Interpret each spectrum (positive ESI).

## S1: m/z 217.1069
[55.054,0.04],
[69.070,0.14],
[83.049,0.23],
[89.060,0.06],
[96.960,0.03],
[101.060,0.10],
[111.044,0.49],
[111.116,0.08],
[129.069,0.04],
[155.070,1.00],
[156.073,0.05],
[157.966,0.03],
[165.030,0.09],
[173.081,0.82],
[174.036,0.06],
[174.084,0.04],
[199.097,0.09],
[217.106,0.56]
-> Ion formula C10H17O5+; adduct and structure open. Estimated probability 0.99. Retention time: 7.5 min.
Assigned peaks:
  m/z 69.070 C5H9+ (loss of C5H8O5)
  m/z 83.049 C5H7O+ (loss of C5H10O4)
  m/z 89.060 C4H9O2+ (loss of C6H8O3)
  m/z 101.060 C5H9O2+ (loss of C5H8O3)
  m/z 111.044 C6H7O2+ (loss of C4H10O3)
  m/z 111.116 C8H15+ (loss of C2H2O5)
  m/z 155.070 C8H11O3+ (loss of C2H6O2)
  m/z 173.081 C8H13O4+ (loss of C2H4O)
  m/z 199.097 C10H15O4+ (loss of H2O)
  m/z 217.106 precursor

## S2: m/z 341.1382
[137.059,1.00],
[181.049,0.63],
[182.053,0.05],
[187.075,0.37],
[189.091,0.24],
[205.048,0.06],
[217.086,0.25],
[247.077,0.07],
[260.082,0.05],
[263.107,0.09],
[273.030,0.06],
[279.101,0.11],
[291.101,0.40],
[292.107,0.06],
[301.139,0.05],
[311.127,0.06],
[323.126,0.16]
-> Ion formula C20H21O5+; adduct and structure open. Likely class: Furanoid lignans. Estimated probability 1.00. Retention time: 8.0 min.
Assigned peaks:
  m/z 137.059 C8H9O2+
  m/z 181.049 C9H9O4+ (loss of C11H12O)
  m/z 187.075 C12H11O2+ (loss of C8H10O3)
  m/z 189.091 C12H13O2+ (loss of C8H8O3)
  m/z 205.048 C11H9O4+ (loss of C9H12O)
  m/z 217.086 C13H13O3+ (loss of C7H8O2)
  m/z 247.077 C17H11O2+ (loss of C3H10O3)
  m/z 263.107 C18H15O2+ (loss of C2H6O3)
  m/z 279.101 C18H15O3+ (loss of C2H6O2)
  m/z 291.101 C19H15O3+ (loss of CH6O2)
  m/z 311.127 C19H19O4+ (loss of CH2O)
  m/z 323.126 C20H19O4+ (loss of H2O)

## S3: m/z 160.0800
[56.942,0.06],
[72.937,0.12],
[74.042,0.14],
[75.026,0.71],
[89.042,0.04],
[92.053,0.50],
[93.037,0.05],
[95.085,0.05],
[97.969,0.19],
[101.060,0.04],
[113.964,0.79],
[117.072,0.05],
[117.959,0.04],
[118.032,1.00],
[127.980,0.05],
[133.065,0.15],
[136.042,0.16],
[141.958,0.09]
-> No confident match or formula. Retention time: 7.6 min.

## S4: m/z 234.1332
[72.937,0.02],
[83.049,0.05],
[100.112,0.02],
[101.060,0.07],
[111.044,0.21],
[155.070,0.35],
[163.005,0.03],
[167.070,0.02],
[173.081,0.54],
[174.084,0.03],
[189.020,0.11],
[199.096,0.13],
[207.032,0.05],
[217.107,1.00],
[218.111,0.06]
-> Ion formula C10H20NO5+; adduct and structure open. Estimated probability 1.00. Retention time: 7.3 min.
Assigned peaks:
  m/z 83.049 C5H7O+ (loss of C5H13NO4)
  m/z 101.060 C5H9O2+ (loss of C5H11NO3)
  m/z 111.044 C6H7O2+ (loss of C4H13NO3)
  m/z 155.070 C8H11O3+ (loss of C2H9NO2)
  m/z 173.081 C8H13O4+ (loss of C2H7NO)
  m/z 199.096 C10H15O4+ (loss of H2O + NH3)
  m/z 217.107 C10H17O5+ (loss of NH3)

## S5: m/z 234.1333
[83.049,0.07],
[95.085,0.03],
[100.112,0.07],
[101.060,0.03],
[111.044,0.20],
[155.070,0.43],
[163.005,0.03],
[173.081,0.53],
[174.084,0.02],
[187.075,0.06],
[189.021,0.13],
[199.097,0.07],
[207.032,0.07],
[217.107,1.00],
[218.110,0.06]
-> Ion formula C10H20NO5+; adduct and structure open. Estimated probability 1.00. Retention time: 7.7 min.
Assigned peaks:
  m/z 83.049 C5H7O+ (loss of C5H13NO4)
  m/z 111.044 C6H7O2+ (loss of C4H13NO3)
  m/z 155.070 C8H11O3+ (loss of C2H9NO2)
  m/z 173.081 C8H13O4+ (loss of C2H7NO)
  m/z 199.097 C10H15O4+ (loss of H2O + NH3)
  m/z 217.107 C10H17O5+ (loss of NH3)

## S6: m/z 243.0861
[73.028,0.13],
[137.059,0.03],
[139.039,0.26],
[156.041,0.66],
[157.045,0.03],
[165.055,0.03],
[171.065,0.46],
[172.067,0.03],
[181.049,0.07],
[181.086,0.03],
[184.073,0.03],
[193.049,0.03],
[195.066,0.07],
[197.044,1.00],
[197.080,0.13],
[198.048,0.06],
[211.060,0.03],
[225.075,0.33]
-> C11H15O6+; most likely C11H14O6 as [M+H]+. No structure assigned. Likely class: Organooxygen compounds. Estimated probability 0.99. Retention time: 8.0 min.
Assigned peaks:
  m/z 73.028 C3H5O2+ (loss of C8H10O4)
  m/z 139.039 C7H7O3+ (loss of C4H8O3)
  m/z 171.065 C8H11O4+ (loss of C3H4O2)
  m/z 181.049 C9H9O4+ (loss of C2H6O2)
  m/z 195.066 C10H11O4+ (loss of CH4O2)
  m/z 197.044 C9H9O5+ (loss of C2H6O)
  m/z 197.080 C10H13O4+ (loss of CH2O2)
  m/z 225.075 C11H13O5+ (loss of H2O)

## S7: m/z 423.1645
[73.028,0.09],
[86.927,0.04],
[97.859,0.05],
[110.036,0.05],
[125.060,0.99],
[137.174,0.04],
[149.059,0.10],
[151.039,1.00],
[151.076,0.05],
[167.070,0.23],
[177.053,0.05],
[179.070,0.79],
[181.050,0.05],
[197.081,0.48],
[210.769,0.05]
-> Ion formula C21H27O9+; adduct and structure open. Estimated probability 0.99. Retention time: 7.9 min.
Assigned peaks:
  m/z 73.028 C3H5O2+
  m/z 125.060 C7H9O2+
  m/z 149.059 C9H9O2+
  m/z 151.039 C8H7O3+
  m/z 151.076 C9H11O2+
  m/z 167.070 C9H11O3+
  m/z 177.053 C10H9O3+
  m/z 179.070 C10H11O3+
  m/z 181.050 C9H9O4+
  m/z 197.081 C10H13O4+

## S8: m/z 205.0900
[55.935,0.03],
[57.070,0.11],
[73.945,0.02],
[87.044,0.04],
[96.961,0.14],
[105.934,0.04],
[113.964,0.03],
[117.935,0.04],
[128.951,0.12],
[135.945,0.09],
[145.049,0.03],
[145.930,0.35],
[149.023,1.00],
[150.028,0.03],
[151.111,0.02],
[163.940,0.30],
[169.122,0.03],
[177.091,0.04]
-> No annotation. Retention time: 7.9 min.

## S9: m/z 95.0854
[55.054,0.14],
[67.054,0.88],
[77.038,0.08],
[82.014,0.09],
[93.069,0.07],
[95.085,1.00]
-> Ion formula C7H11+; adduct and structure open. Estimated probability 1.00. Retention time: 7.8 min.
Assigned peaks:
  m/z 55.054 C4H7+ (loss of C3H4)
  m/z 67.054 C5H7+ (loss of C2H4)
  m/z 95.085 precursor

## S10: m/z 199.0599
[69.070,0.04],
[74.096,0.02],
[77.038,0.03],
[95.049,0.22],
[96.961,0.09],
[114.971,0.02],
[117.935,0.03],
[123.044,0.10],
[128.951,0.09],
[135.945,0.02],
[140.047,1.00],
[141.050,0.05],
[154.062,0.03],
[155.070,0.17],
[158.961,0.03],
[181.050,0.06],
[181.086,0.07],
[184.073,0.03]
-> Level 3: C9H10O5 | [M+H]+ | Syringic acid or isomer | COc1cc(C(=O)O)cc(OC)c1O. Retention time: 7.9 min.
Assigned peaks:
  m/z 95.049 C6H7O+ (loss of C3H4O4)
  m/z 123.044 C7H7O2+ (loss of C2H4O3)
  m/z 155.070 C8H11O3+ (loss of CO2)
  m/z 181.050 C9H9O4+ (loss of H2O)

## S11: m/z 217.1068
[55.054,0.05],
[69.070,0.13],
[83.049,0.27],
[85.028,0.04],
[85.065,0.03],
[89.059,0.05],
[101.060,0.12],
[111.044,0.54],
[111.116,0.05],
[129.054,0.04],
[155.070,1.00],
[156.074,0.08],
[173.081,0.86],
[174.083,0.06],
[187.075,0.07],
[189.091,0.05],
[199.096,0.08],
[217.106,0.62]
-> Ion formula C10H17O5+; adduct and structure open. Estimated probability 0.99. Retention time: 8.0 min.
Assigned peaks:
  m/z 55.054 C4H7+ (loss of C6H10O5)
  m/z 69.070 C5H9+ (loss of C5H8O5)
  m/z 83.049 C5H7O+ (loss of C5H10O4)
  m/z 85.028 C4H5O2+ (loss of C6H12O3)
  m/z 89.059 C4H9O2+ (loss of C6H8O3)
  m/z 101.060 C5H9O2+ (loss of C5H8O3)
  m/z 111.044 C6H7O2+ (loss of C4H10O3)
  m/z 111.116 C8H15+ (loss of C2H2O5)
  m/z 155.070 C8H11O3+ (loss of C2H6O2)
  m/z 173.081 C8H13O4+ (loss of C2H4O)
  m/z 199.096 C10H15O4+ (loss of H2O)
  m/z 217.106 precursor

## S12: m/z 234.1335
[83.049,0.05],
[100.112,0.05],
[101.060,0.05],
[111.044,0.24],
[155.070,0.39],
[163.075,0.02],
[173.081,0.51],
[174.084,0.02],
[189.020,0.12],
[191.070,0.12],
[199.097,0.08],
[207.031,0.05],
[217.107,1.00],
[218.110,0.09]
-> Ion formula C10H20NO5+; adduct and structure open. Estimated probability 1.00. Retention time: 7.9 min.
Assigned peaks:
  m/z 83.049 C5H7O+ (loss of C5H13NO4)
  m/z 101.060 C5H9O2+ (loss of C5H11NO3)
  m/z 111.044 C6H7O2+ (loss of C4H13NO3)
  m/z 155.070 C8H11O3+ (loss of C2H9NO2)
  m/z 173.081 C8H13O4+ (loss of C2H7NO)
  m/z 199.097 C10H15O4+ (loss of H2O + NH3)
  m/z 217.107 C10H17O5+ (loss of NH3)

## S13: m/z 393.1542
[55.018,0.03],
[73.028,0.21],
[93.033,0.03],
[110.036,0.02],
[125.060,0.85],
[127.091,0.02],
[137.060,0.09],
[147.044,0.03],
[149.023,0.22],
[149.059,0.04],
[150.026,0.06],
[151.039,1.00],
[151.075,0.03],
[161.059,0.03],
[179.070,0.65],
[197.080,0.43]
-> Ion formula C20H25O8+; adduct and structure open. Estimated probability 1.00. Retention time: 7.7 min.
Assigned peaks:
  m/z 73.028 C3H5O2+
  m/z 125.060 C7H9O2+
  m/z 137.060 C8H9O2+
  m/z 149.023 C8H5O3+
  m/z 151.039 C8H7O3+
  m/z 179.070 C10H11O3+
  m/z 197.080 C10H13O4+ (loss of C10H12O4)

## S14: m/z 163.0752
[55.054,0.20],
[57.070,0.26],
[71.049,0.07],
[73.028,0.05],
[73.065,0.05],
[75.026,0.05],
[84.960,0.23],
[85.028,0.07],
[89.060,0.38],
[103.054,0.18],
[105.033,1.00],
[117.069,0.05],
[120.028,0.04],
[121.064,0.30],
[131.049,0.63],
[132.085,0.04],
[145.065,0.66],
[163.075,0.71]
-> Ion formula C10H11O2+; adduct and structure open. Estimated probability 1.00. Retention time: 7.7 min.
Assigned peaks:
  m/z 55.054 C4H7+ (loss of C6H4O2)
  m/z 71.049 C4H7O+ (loss of C6H4O)
  m/z 73.028 C3H5O2+ (loss of C7H6)
  m/z 85.028 C4H5O2+ (loss of C6H6)
  m/z 103.054 C8H7+ (loss of C2H4O2)
  m/z 105.033 C7H5O+ (loss of C3H6O)
  m/z 117.069 C9H9+ (loss of CH2O2)
  m/z 121.064 C8H9O+ (loss of C2H2O)
  m/z 131.049 C9H7O+ (loss of CH4O)
  m/z 145.065 C10H9O+ (loss of H2O)
  m/z 163.075 precursor

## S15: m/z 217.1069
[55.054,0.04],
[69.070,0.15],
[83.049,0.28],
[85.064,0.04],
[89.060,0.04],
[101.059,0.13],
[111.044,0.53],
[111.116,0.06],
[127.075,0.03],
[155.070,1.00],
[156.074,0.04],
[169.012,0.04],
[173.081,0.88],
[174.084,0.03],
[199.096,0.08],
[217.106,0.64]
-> Ion formula C10H17O5+; adduct and structure open. Estimated probability 0.99. Retention time: 7.8 min.
Assigned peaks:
  m/z 69.070 C5H9+ (loss of C5H8O5)
  m/z 83.049 C5H7O+ (loss of C5H10O4)
  m/z 89.060 C4H9O2+ (loss of C6H8O3)
  m/z 101.059 C5H9O2+ (loss of C5H8O3)
  m/z 111.044 C6H7O2+ (loss of C4H10O3)
  m/z 111.116 C8H15+ (loss of C2H2O5)
  m/z 155.070 C8H11O3+ (loss of C2H6O2)
  m/z 173.081 C8H13O4+ (loss of C2H4O)
  m/z 199.096 C10H15O4+ (loss of H2O)
  m/z 217.106 precursor

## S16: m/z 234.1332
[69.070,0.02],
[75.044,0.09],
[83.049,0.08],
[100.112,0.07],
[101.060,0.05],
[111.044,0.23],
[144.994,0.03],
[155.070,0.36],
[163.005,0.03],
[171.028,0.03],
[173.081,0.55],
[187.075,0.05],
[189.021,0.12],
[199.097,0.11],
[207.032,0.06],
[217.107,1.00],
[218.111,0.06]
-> Ion formula C10H20NO5+; adduct and structure open. Estimated probability 1.00. Retention time: 7.5 min.
Assigned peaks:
  m/z 75.044 C3H7O2+ (loss of C7H13NO3)
  m/z 83.049 C5H7O+ (loss of C5H13NO4)
  m/z 101.060 C5H9O2+ (loss of C5H11NO3)
  m/z 111.044 C6H7O2+ (loss of C4H13NO3)
  m/z 155.070 C8H11O3+ (loss of C2H9NO2)
  m/z 173.081 C8H13O4+ (loss of C2H7NO)
  m/z 199.097 C10H15O4+ (loss of H2O + NH3)
  m/z 217.107 C10H17O5+ (loss of NH3)

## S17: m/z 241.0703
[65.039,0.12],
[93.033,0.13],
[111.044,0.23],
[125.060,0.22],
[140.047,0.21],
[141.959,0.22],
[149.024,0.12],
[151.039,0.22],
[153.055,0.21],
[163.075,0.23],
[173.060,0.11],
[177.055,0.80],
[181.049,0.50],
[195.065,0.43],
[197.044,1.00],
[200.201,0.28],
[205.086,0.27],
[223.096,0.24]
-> Ion formula C11H13O6+; adduct and structure open. Possibly formed in the source. Estimated probability 0.98. Retention time: 7.8 min.
Assigned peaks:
  m/z 65.039 C5H5+ (loss of C6H8O6)
  m/z 93.033 C6H5O+ (loss of C5H8O5)
  m/z 111.044 C6H7O2+ (loss of C5H6O4)
  m/z 125.060 C7H9O2+ (loss of C4H4O4)
  m/z 149.024 C8H5O3+ (loss of C3H8O3)
  m/z 151.039 C8H7O3+ (loss of C3H6O3)
  m/z 153.055 C8H9O3+ (loss of C3H4O3)
  m/z 163.075 C10H11O2+ (loss of CH2O4)
  m/z 177.055 C10H9O3+ (loss of CH2O2 + H2O)
  m/z 181.049 C9H9O4+ (loss of C2H4O2)
  m/z 195.065 C10H11O4+ (loss of CH2O2)
  m/z 197.044 C9H9O5+ (loss of C2H4O)

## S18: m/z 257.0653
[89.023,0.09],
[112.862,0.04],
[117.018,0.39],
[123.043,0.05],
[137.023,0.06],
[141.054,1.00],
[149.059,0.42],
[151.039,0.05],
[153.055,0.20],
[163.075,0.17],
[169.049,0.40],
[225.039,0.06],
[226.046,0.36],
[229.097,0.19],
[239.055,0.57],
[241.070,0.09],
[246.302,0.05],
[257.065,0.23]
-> Tentative composition C11H13O7+. Estimated probability 0.64. Retention time: 7.6 min.
Assigned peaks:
  m/z 89.023 C3H5O3+ (loss of C8H8O4)
  m/z 117.018 C4H5O4+ (loss of C7H8O3)
  m/z 123.043 C7H7O2+ (loss of C4H6O5)
  m/z 137.023 C7H5O3+ (loss of C4H8O4)
  m/z 141.054 C7H9O3+ (loss of C4H4O4)
  m/z 149.059 C9H9O2+ (loss of C2H4O5)
  m/z 151.039 C8H7O3+ (loss of C3H6O4)
  m/z 153.055 C8H9O3+ (loss of C3H4O4)
  m/z 169.049 C8H9O4+ (loss of C3H4O3)
  m/z 225.039 C10H9O6+ (loss of CH4O)
  m/z 239.055 C11H11O6+ (loss of H2O)
  m/z 257.065 precursor

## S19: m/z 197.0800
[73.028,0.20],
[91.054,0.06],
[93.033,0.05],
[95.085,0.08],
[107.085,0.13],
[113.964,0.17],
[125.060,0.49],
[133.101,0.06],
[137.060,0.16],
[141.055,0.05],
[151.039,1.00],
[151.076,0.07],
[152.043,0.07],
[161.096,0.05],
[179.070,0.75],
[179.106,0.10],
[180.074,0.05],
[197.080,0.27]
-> Ion formula C10H13O4+; adduct and structure open. Estimated probability 1.00. Retention time: 8.0 min.
Assigned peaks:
  m/z 73.028 C3H5O2+ (loss of C7H8O2)
  m/z 91.054 C7H7+ (loss of C3H6O4)
  m/z 93.033 C6H5O+ (loss of C4H8O3)
  m/z 95.085 C7H11+ (loss of C3H2O4)
  m/z 107.085 C8H11+ (loss of C2H2O4)
  m/z 125.060 C7H9O2+ (loss of C3H4O2)
  m/z 137.060 C8H9O2+ (loss of C2H4O2)
  m/z 141.055 C7H9O3+ (loss of C3H4O)
  m/z 151.039 C8H7O3+ (loss of C2H6O)
  m/z 151.076 C9H11O2+ (loss of CH2O2)
  m/z 179.070 C10H11O3+ (loss of H2O)
  m/z 197.080 precursor

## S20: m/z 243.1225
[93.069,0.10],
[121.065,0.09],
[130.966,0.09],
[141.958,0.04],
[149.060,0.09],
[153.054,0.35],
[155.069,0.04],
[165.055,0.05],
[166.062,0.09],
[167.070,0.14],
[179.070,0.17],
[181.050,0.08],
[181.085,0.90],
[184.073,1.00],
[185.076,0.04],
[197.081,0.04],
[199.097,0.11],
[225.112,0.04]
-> Formula only (level 4): C12H18O5, [M+H]+. Retention time: 7.6 min.
Assigned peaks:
  m/z 93.069 C7H9+ (loss of C5H10O5)
  m/z 121.065 C8H9O+ (loss of C4H10O4)
  m/z 149.060 C9H9O2+ (loss of C3H10O3)
  m/z 153.054 C8H9O3+ (loss of C4H10O2)
  m/z 155.069 C8H11O3+ (loss of C4H8O2)
  m/z 165.055 C9H9O3+ (loss of C3H10O2)
  m/z 167.070 C9H11O3+ (loss of C3H8O2)
  m/z 179.070 C10H11O3+ (loss of C2H8O2)
  m/z 181.050 C9H9O4+ (loss of C3H10O)
  m/z 181.085 C10H13O3+ (loss of C2H6O2)
  m/z 197.081 C10H13O4+ (loss of C2H6O)
  m/z 199.097 C10H15O4+ (loss of C2H4O)

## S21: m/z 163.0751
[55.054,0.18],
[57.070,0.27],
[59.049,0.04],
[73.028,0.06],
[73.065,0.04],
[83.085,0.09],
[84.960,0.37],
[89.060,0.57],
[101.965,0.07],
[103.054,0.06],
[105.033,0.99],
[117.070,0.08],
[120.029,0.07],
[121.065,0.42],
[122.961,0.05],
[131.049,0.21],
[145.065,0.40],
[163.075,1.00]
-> Ion formula C10H11O2+; adduct and structure open. Estimated probability 1.00. Retention time: 7.6 min.
Assigned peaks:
  m/z 55.054 C4H7+ (loss of C6H4O2)
  m/z 73.028 C3H5O2+ (loss of C7H6)
  m/z 103.054 C8H7+ (loss of C2H4O2)
  m/z 105.033 C7H5O+ (loss of C3H6O)
  m/z 117.070 C9H9+ (loss of CH2O2)
  m/z 121.065 C8H9O+ (loss of C2H2O)
  m/z 131.049 C9H7O+ (loss of CH4O)
  m/z 145.065 C10H9O+ (loss of H2O)
  m/z 163.075 precursor

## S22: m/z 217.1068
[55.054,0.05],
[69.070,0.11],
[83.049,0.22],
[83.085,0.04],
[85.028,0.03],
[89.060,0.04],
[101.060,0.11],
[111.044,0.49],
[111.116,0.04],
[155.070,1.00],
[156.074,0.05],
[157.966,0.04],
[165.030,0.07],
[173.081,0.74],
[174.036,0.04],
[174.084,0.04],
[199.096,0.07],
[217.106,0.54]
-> Ion formula C10H17O5+; adduct and structure open. Estimated probability 0.99. Retention time: 7.7 min.
Assigned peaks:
  m/z 55.054 C4H7+ (loss of C6H10O5)
  m/z 69.070 C5H9+ (loss of C5H8O5)
  m/z 83.049 C5H7O+ (loss of C5H10O4)
  m/z 89.060 C4H9O2+ (loss of C6H8O3)
  m/z 101.060 C5H9O2+ (loss of C5H8O3)
  m/z 111.044 C6H7O2+ (loss of C4H10O3)
  m/z 111.116 C8H15+ (loss of C2H2O5)
  m/z 155.070 C8H11O3+ (loss of C2H6O2)
  m/z 173.081 C8H13O4+ (loss of C2H4O)
  m/z 199.096 C10H15O4+ (loss of H2O)
  m/z 217.106 precursor

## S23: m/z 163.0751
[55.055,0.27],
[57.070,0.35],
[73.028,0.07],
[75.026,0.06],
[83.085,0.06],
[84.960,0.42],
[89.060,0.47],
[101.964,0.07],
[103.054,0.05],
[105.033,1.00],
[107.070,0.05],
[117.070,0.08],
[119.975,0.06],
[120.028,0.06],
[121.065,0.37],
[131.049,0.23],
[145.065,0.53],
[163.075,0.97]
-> Ion formula C10H11O2+; adduct and structure open. Estimated probability 1.00. Retention time: 7.4 min.
Assigned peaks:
  m/z 55.055 C4H7+ (loss of C6H4O2)
  m/z 73.028 C3H5O2+ (loss of C7H6)
  m/z 103.054 C8H7+ (loss of C2H4O2)
  m/z 105.033 C7H5O+ (loss of C3H6O)
  m/z 117.070 C9H9+ (loss of CH2O2)
  m/z 121.065 C8H9O+ (loss of C2H2O)
  m/z 131.049 C9H7O+ (loss of CH4O)
  m/z 145.065 C10H9O+ (loss of H2O)
  m/z 163.075 precursor

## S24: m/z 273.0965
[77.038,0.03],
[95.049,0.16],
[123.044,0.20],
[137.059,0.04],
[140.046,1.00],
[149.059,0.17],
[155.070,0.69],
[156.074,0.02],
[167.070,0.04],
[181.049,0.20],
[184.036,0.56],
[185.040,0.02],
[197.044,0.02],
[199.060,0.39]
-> C12H17O7+; most likely C12H16O7 as [M+H]+. No structure assigned. Likely class: Benzene and substituted derivatives. Estimated probability 0.99. Retention time: 7.5 min.
Possible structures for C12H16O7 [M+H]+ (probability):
  COc1cc(C(=O)O)cc(OC)c1OCC(O)CO (in silico) 0.13
  2,3-dihydroxypropyl 4-hydroxy-3,5-dimethoxybenzoate, COc1cc(C(=O)OCC(O)CO)cc(OC)c1O 0.10
  COc1cc(C(=O)OC(CO)CO)cc(OC)c1O 0.10
  COc1cc(C(=O)O)cc(OC)c1OC(CO)CO (in silico) 0.03
  something else 0.64
Assigned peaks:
  m/z 95.049 C6H7O+ (loss of C6H10O6)
  m/z 123.044 C7H7O2+ (loss of C5H10O5)
  m/z 137.059 C8H9O2+ (loss of C4H8O5)
  m/z 149.059 C9H9O2+ (loss of C3H8O5)
  m/z 155.070 C8H11O3+ (loss of C4H6O4)
  m/z 181.049 C9H9O4+ (loss of C3H8O3)
  m/z 199.060 C9H11O5+ (loss of C3H6O2)

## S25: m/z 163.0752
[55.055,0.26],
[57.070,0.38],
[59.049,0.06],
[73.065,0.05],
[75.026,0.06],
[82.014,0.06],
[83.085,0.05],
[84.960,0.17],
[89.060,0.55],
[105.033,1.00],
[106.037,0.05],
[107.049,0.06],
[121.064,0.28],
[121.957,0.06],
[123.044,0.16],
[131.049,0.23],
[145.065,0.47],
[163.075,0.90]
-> Ion formula C10H11O2+; adduct and structure open. Estimated probability 1.00. Retention time: 7.9 min.
Assigned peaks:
  m/z 55.055 C4H7+ (loss of C6H4O2)
  m/z 59.049 C3H7O+ (loss of C7H4O)
  m/z 105.033 C7H5O+ (loss of C3H6O)
  m/z 107.049 C7H7O+ (loss of C3H4O)
  m/z 121.064 C8H9O+ (loss of C2H2O)
  m/z 123.044 C7H7O2+ (loss of C3H4)
  m/z 131.049 C9H7O+ (loss of CH4O)
  m/z 145.065 C10H9O+ (loss of H2O)
  m/z 163.075 precursor

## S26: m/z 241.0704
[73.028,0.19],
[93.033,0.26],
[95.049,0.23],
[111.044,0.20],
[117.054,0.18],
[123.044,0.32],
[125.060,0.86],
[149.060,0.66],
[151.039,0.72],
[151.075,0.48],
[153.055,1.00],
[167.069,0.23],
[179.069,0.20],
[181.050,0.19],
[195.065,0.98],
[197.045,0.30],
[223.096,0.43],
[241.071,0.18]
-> Ion formula C11H13O6+; adduct and structure open. Estimated probability 1.00. Retention time: 7.3 min.
Assigned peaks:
  m/z 73.028 C3H5O2+ (loss of C8H8O4)
  m/z 93.033 C6H5O+ (loss of C5H8O5)
  m/z 95.049 C6H7O+ (loss of C5H6O5)
  m/z 111.044 C6H7O2+ (loss of C5H6O4)
  m/z 117.054 C5H9O3+ (loss of C6H4O3)
  m/z 123.044 C7H7O2+ (loss of C4H6O4)
  m/z 125.060 C7H9O2+ (loss of C4H4O4)
  m/z 149.060 C9H9O2+ (loss of C2H4O4)
  m/z 151.039 C8H7O3+ (loss of C3H6O3)
  m/z 151.075 C9H11O2+ (loss of C2H2O4)
  m/z 153.055 C8H9O3+ (loss of C3H4O3)
  m/z 167.069 C9H11O3+ (loss of C2H2O3)
  m/z 179.069 C10H11O3+ (loss of CH2O3)
  m/z 181.050 C9H9O4+ (loss of C2H4O2)
  m/z 195.065 C10H11O4+ (loss of CH2O2)
  m/z 197.045 C9H9O5+ (loss of C2H4O)
  m/z 241.071 precursor

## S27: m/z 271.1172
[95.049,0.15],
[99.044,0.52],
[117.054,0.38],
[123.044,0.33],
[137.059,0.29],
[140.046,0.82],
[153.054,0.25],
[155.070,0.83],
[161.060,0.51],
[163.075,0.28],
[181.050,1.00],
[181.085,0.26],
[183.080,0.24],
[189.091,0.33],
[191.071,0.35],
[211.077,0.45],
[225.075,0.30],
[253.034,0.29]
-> C13H19O6+; most likely C13H18O6 as [M+H]+. No structure assigned. Estimated probability 0.96. Retention time: 8.0 min.
Assigned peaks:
  m/z 95.049 C6H7O+ (loss of C7H12O5)
  m/z 99.044 C5H7O2+ (loss of C8H12O4)
  m/z 117.054 C5H9O3+ (loss of C8H10O3)
  m/z 123.044 C7H7O2+ (loss of C6H12O4)
  m/z 137.059 C8H9O2+ (loss of C5H10O4)
  m/z 153.054 C8H9O3+ (loss of C5H10O3)
  m/z 155.070 C8H11O3+ (loss of C5H8O3)
  m/z 161.060 C10H9O2+ (loss of C3H10O4)
  m/z 163.075 C10H11O2+ (loss of C3H8O4)
  m/z 181.050 C9H9O4+ (loss of C4H10O2)
  m/z 181.085 C10H13O3+ (loss of C3H6O3)
  m/z 189.091 C12H13O2+ (loss of CH6O4)
  m/z 191.071 C11H11O3+ (loss of C2H8O3)
  m/z 225.075 C11H13O5+ (loss of C2H6O)

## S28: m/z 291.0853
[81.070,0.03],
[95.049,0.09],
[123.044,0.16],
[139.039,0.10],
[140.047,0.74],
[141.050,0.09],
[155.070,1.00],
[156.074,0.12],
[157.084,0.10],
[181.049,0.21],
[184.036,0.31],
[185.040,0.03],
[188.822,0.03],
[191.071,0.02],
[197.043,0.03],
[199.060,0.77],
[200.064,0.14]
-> C15H15O6+; most likely C15H14O6 as [M+H]+. No structure assigned. Estimated probability 0.94. Retention time: 7.5 min.
Possible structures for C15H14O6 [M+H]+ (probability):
  epicatechin, Oc1cc(O)c2c(c1)OC(c1ccc(O)c(O)c1)C(O)C2 0.36
  something else 0.64
Assigned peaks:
  m/z 95.049 C6H7O+ (loss of C9H8O5)
  m/z 123.044 C7H7O2+ (loss of C8H8O4)
  m/z 139.039 C7H7O3+ (loss of C8H8O3)
  m/z 155.070 C8H11O3+ (loss of C7H4O3)
  m/z 181.049 C9H9O4+ (loss of C6H6O2)
  m/z 199.060 C9H11O5+ (loss of C6H4O)

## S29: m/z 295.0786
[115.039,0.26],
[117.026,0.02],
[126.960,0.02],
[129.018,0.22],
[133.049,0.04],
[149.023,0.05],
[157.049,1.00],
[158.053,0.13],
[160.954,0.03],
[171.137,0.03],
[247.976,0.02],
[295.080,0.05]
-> C12H16NaO7+; most likely C12H16O7 as [M+Na]+. No structure assigned. Another ion of the same compound would help confirm this. Estimated probability 0.93. Retention time: 7.5 min.
Assigned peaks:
  m/z 115.039 C5H7O3+ (loss of C7H9NaO4)
  m/z 129.018 C5H5O4+ (loss of C7H11NaO3)
  m/z 133.049 C5H9O4+ (loss of C7H7NaO3)
  m/z 149.023 C8H5O3+ (loss of C4H11NaO4)
  m/z 157.049 C7H9O4+ (loss of C5H7NaO3)
  m/z 295.080 precursor

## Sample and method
The study covers: Bacteria, Fungi
Acquired on: Q Exactive Plus
Preparation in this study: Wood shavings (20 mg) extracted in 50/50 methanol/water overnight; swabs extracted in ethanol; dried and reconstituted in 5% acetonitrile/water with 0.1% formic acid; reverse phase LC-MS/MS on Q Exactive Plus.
Material: wood shavings extract
Method: reverse phase LC-MS/MS, Q Exactive Plus
Extract: 50% methanol soak
Dataset: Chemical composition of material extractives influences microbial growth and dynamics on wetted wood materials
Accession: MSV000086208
